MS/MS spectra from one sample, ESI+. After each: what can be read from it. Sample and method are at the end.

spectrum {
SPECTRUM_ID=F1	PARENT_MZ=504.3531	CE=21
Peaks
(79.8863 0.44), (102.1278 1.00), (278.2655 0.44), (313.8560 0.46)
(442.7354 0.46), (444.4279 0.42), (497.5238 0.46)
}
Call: Unknown. Elutes at 26.4 min.

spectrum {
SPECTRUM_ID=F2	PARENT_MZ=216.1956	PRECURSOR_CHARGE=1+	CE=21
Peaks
(126.1280 0.22) [C8H16N+ (loss of C4H10O2)], (140.1439 0.14) [C9H18N+ (loss of C3H8O2)], (173.0809 0.21), (184.1696 0.83) [C11H22NO+ (loss of CH4O)]
(198.1853 1.00) [C12H24NO+ (loss of H2O)], (216.1962 0.71) [C12H26NO2+ precursor]
}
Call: C12H26NO2+; most likely C12H25NO2 as [M+H]+. No structure assigned. Elutes at 26.5 min.

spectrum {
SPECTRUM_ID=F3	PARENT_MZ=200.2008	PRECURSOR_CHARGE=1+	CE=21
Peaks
(74.0964 0.01), (140.1433 0.32) [C9H18N+ (loss of C3H8O)], (189.0306 0.01), (200.2009 1.00) [C12H26NO+ precursor]
}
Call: Ion formula C12H26NO+; adduct and structure open. Elutes at 26.5 min.

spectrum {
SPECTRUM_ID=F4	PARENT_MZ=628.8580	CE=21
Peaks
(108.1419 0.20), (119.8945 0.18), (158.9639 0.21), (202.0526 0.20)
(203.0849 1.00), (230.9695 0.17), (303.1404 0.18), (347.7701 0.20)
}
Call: No annotation. Elutes at 26.3 min.

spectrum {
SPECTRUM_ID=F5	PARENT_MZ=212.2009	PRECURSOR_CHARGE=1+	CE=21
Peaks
(48.0441 0.02) [CH6NO+], (67.9444 0.02), (70.0650 0.03) [C4H8N+], (140.1432 0.30) [C9H18N+ (loss of C4H8O)]
(152.1435 0.03) [C10H18N+ (loss of C3H8O)], (154.1590 0.06) [C10H20N+ (loss of C3H6O)], (192.0555 0.02), (212.2008 1.00) [C13H26NO+ precursor]
}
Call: Ion formula C13H26NO+; adduct and structure open. Elutes at 26.4 min.

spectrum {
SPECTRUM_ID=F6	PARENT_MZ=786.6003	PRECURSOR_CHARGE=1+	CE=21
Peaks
(86.9422 0.25), (184.0732 1.00) [C5H15NO4P+], (202.0779 0.83), (306.2961 0.20)
(355.2770 0.21), (446.9826 0.21), (725.8480 0.19), (733.2275 0.21)
(786.5974 1.00) [C44H85NO8P+ precursor]
}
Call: Lipid: PC 36:2 (C44H84NO8P, [M+H]+). Elutes at 26.3 min.

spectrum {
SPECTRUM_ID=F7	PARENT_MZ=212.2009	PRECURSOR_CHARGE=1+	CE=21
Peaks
(64.0314 0.04) [C5H4+•], (70.0652 0.05) [C4H8N+], (72.0807 0.04) [C4H10N+], (130.1234 0.03) [C7H16NO+ (loss of C6H10)]
(140.1431 0.23) [C9H18N+ (loss of C4H8O)], (152.1436 0.04) [C10H18N+ (loss of C3H8O)], (154.1592 0.04) [C10H20N+ (loss of C3H6O)], (212.2008 1.00) [C13H26NO+ precursor]
}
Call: Ion formula C13H26NO+; adduct and structure open. Elutes at 26.3 min.

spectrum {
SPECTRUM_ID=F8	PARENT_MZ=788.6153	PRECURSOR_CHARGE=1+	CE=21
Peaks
(105.9161 0.09), (179.9341 0.08), (184.0734 1.00) [C5H15NO4P+], (219.2032 0.07)
(362.0777 0.07), (711.0718 0.08), (788.6127 0.94) [C44H87NO8P+ precursor]
}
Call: [M+H]+ of PC 36:1, C44H86NO8P (rule-based lipid annotation). Sum composition; the individual chains are not resolved. Elutes at 26.4 min.

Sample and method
Sample origin: Homo sapiens; human cytomegalovirus
Acquired on: Thermo Orbitrap Exploris 240
Method: positive mode, reversed phase C18
Material: cultured primary fibroblast cells
Time: 72 hours post infection
Treatment: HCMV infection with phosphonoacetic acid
Dose: 100 ug/mL
Strain: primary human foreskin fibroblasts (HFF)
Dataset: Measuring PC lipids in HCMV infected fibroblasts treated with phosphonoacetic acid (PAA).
